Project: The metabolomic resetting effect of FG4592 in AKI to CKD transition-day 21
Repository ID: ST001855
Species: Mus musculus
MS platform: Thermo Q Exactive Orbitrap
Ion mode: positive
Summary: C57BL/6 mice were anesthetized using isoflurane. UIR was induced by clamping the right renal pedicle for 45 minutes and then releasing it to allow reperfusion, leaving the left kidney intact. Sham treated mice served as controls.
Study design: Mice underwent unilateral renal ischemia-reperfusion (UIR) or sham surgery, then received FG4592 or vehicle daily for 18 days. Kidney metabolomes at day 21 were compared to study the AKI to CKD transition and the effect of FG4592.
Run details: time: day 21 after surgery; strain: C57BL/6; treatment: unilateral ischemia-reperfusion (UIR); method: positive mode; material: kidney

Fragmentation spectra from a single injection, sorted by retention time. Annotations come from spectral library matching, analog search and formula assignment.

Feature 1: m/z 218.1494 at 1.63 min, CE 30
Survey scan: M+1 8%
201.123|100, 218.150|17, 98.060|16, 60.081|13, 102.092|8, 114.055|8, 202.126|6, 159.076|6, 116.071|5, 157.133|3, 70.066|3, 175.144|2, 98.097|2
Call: 1-carboxy-1-(trimethyl-l4-azaneyl)-4-ureidobutan-1-ylium, C9H20N3O3, [M]+, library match (level 2). SMILES C[N+](C)(C)C(CCCNC(N)=O)C(=O)O A positional isomer or stereoisomer could give the same spectrum.
Peaks:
- m/z 60.081 C3H10N+ protonated trimethylamine
- m/z 70.066 C4H8N+
- m/z 114.055 C5H8NO2+
- m/z 116.071 C5H10NO2+
- m/z 157.133 C8H17N2O+ (CH3NO2 lost)
- m/z 159.076 C6H11N2O3+ (piece *C(CCCNC(N)=O)C(=O)O)
- m/z 201.123 C9H17N2O3+ (NH3 lost)
- m/z 218.150 C9H20N3O3+ precursor

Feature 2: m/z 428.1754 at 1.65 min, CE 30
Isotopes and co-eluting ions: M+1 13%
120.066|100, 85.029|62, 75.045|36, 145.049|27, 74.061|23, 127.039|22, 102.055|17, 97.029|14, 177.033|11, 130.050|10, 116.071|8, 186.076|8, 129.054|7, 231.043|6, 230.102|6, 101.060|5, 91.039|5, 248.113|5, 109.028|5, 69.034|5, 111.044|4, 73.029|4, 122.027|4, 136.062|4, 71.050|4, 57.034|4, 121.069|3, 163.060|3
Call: Ion formula C16H30NO12+; adduct and structure open. Class: Organooxygen compounds.
Peaks:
- m/z 69.034 C4H5O+
- m/z 73.029 C3H5O2+
- m/z 74.061 C3H8NO+
- m/z 75.045 C3H7O2+
- m/z 85.029 C4H5O2+
- m/z 91.039 C3H7O3+
- m/z 97.029 C5H5O2+
- m/z 101.060 C5H9O2+
- m/z 102.055 C4H8NO2+
- m/z 109.028 C6H5O2+
- m/z 111.044 C6H7O2+
- m/z 116.071 C5H10NO2+
- m/z 120.066 C4H10NO3+
- m/z 127.039 C6H7O3+
- m/z 129.054 C6H9O3+
- m/z 130.050 C5H8NO3+
- m/z 145.049 C6H9O4+
- m/z 186.076 C8H12NO4+
- m/z 230.102 C10H16NO5+
- m/z 248.113 C10H18NO6+

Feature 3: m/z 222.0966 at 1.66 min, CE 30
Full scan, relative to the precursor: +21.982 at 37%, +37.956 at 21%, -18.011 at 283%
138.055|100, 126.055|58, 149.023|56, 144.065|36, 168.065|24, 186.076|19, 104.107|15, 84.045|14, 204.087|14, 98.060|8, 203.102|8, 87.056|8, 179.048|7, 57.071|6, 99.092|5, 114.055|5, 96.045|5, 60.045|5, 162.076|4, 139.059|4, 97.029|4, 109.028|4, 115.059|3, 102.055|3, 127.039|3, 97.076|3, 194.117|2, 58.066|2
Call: Ion C8H16NO6+, likely [M+H]+ of C8H15NO6; structure open. Class: Organooxygen compounds.
Peaks:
- m/z 57.071 C4H9+
- m/z 60.045 C2H6NO+
- m/z 84.045 C4H6NO+
- m/z 96.045 C5H6NO+
- m/z 97.029 C5H5O2+
- m/z 98.060 C5H8NO+
- m/z 104.107 C5H14NO+
- m/z 114.055 C5H8NO2+
- m/z 126.055 C6H8NO2+ (C2H8O4 lost)
- m/z 138.055 C7H8NO2+ (CH8O4 lost)
- m/z 144.065 C6H10NO3+ (C2H6O3 lost)
- m/z 162.076 C6H12NO4+ (C2H4O2 lost)
- m/z 168.065 C8H10NO3+ (3 H2O lost)
- m/z 186.076 C8H12NO4+ (2 H2O lost)
- m/z 204.087 C8H14NO5+ (H2O lost)

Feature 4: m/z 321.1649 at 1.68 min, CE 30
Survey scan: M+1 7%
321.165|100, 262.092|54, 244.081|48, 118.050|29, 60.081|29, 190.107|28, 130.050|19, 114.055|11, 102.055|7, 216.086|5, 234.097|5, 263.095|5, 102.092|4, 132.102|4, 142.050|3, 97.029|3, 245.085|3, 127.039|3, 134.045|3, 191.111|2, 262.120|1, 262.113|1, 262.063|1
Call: Ion formula C13H25N2O7+; adduct and structure open.
Peaks:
- m/z 60.081 C3H10N+
- m/z 97.029 C5H5O2+
- m/z 102.055 C4H8NO2+
- m/z 102.092 C5H12NO+
- m/z 114.055 C5H8NO2+
- m/z 118.050 C4H8NO3+
- m/z 127.039 C6H7O3+
- m/z 130.050 C5H8NO3+
- m/z 132.102 C6H14NO2+
- m/z 134.045 C4H8NO4+
- m/z 142.050 C6H8NO3+
- m/z 190.107 C8H16NO4+
- m/z 216.086 C9H14NO5+
- m/z 234.097 C9H16NO6+ (C4H9NO lost)
- m/z 244.081 C10H14NO6+ (C3H11NO lost)
- m/z 262.092 C10H16NO7+ (C3H9N lost)
- m/z 321.165 C13H25N2O7+ precursor

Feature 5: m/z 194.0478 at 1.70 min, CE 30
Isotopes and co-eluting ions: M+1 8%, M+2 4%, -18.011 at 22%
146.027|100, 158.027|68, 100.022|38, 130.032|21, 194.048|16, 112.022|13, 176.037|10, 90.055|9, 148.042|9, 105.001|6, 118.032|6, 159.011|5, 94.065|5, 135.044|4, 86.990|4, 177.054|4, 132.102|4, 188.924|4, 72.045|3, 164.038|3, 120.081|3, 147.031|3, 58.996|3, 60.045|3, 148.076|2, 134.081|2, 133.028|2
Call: Ion C6H12NO4S+, likely [M+H]+ of C6H11NO4S; structure open. Class: Carboxylic acids and derivatives.
Peaks:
- m/z 86.990 C3H3OS+
- m/z 90.055 C3H8NO2+
- m/z 94.065 C6H8N+ (H4O4S lost)
- m/z 100.022 C4H6NS+ (C2H6O4 lost)
- m/z 105.001 C3H5O2S+ (C3H7NO2 lost)
- m/z 112.022 C5H6NS+ (CH6O4 lost)
- m/z 118.032 C4H8NOS+ (C2H4O3 lost)
- m/z 130.032 C5H8NOS+ (CH2O2 + H2O lost)
- m/z 146.027 C5H8NO2S+ (CH4O2 lost)
- m/z 148.042 C5H10NO2S+ (CH2O2 lost)
- m/z 158.027 C6H8NO2S+ (2 H2O lost)
- m/z 159.011 C6H7O3S+ (H2O + NH3 lost)
- m/z 176.037 C6H10NO3S+ (H2O lost)
- m/z 194.048 C6H12NO4S+ precursor
Structure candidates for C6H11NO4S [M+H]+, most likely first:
- 2-(1,2-dihydroxyethyl)-1,3-thiazolidine-4-carboxylic acid, O=C(O)C1CSC(C(O)CO)N1 0.11
- something else 0.89

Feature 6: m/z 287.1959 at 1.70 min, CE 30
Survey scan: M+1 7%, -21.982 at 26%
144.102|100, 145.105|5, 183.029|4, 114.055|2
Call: Ion formula C14H27N2O4+; adduct and structure open. Class: Carboxylic acids and derivatives.
Peaks:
- m/z 144.102 C7H14NO2+

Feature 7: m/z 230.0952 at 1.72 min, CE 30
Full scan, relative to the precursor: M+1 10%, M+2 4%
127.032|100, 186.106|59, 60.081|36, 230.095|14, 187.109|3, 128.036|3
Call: Ion formula C9H16N3O2S+; adduct and structure open. Class: Carboxylic acids and derivatives.
Peaks:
- m/z 60.081 C3H10N+
- m/z 127.032 C5H7N2S+
- m/z 186.106 C8H16N3S+ (CO2 lost)
- m/z 230.095 C9H16N3O2S+ precursor

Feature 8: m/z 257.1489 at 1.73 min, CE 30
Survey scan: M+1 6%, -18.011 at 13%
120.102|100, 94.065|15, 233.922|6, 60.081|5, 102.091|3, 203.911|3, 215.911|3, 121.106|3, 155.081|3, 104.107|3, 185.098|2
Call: Tentative composition C12H21N2O4+. This ion alone may not settle the call.
Peaks:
- m/z 60.081 C3H10N+
- m/z 94.065 C6H8N+
- m/z 120.102 C5H14NO2+

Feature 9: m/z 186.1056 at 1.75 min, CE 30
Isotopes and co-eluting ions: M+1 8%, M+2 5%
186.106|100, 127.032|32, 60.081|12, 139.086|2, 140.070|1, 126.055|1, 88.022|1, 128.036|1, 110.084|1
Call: Ion formula C8H16N3S+; adduct and structure open. May be an in-source fragment.
Peaks:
- m/z 60.081 C3H10N+
- m/z 127.032 C5H7N2S+ (C3H9N lost)
- m/z 186.106 C8H16N3S+ precursor

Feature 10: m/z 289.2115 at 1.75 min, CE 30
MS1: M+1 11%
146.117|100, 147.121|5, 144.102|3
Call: Ion formula C14H29N2O4+; adduct and structure open. Class: Carboxylic acids and derivatives.
Peaks:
- m/z 146.117 C7H16NO2+

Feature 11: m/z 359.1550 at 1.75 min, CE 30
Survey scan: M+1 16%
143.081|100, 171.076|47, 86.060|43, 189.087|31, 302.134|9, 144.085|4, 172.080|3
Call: Ion C14H23N4O7+, likely [M+H]+ of C14H22N4O7; structure open. Class: Carboxylic acids and derivatives.
Peaks:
- m/z 86.060 C4H8NO+
- m/z 143.081 C6H11N2O2+
- m/z 171.076 C7H11N2O3+
- m/z 189.087 C7H13N2O4+
- m/z 302.134 C12H20N3O6+ (C2H3NO lost)
Structure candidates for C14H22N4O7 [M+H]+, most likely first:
- NCC(=O)N1CC(O)CC1C(=O)N1CC(O)CC1C(=O)NCC(=O)O (in silico) 0.17
- something else 0.83

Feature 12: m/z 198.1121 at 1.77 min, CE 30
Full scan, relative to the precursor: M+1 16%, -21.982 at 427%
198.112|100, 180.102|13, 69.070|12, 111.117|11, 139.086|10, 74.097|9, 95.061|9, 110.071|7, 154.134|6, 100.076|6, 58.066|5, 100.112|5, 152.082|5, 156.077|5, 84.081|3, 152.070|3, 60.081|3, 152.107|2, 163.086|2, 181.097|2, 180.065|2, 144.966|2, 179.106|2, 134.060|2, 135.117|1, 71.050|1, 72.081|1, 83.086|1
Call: Ion formula C10H16NO3+; adduct and structure open.
Peaks:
- m/z 58.066 C3H8N+
- m/z 60.081 C3H10N+
- m/z 69.070 C5H9+
- m/z 71.050 C4H7O+
- m/z 72.081 C4H10N+
- m/z 74.097 C4H12N+
- m/z 83.086 C6H11+
- m/z 84.081 C5H10N+
- m/z 100.076 C5H10NO+ (C5H6O2 lost)
- m/z 100.112 C6H14N+ (C4H2O3 lost)
- m/z 111.117 C8H15+ (C2HNO3 lost)
- m/z 134.060 C8H8NO+ (C2H8O2 lost)
- m/z 152.107 C9H14NO+ (CH2O2 lost)
- m/z 180.102 C10H14NO2+ (H2O lost)
- m/z 198.112 C10H16NO3+ precursor
Structure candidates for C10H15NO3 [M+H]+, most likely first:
- Desglymidodrine, COc1ccc(OC)c(C(O)CN)c1 0.07
- Dioxifedrine, CNC(C)C(O)c1ccc(O)c(O)c1 0.05
- something else 0.88
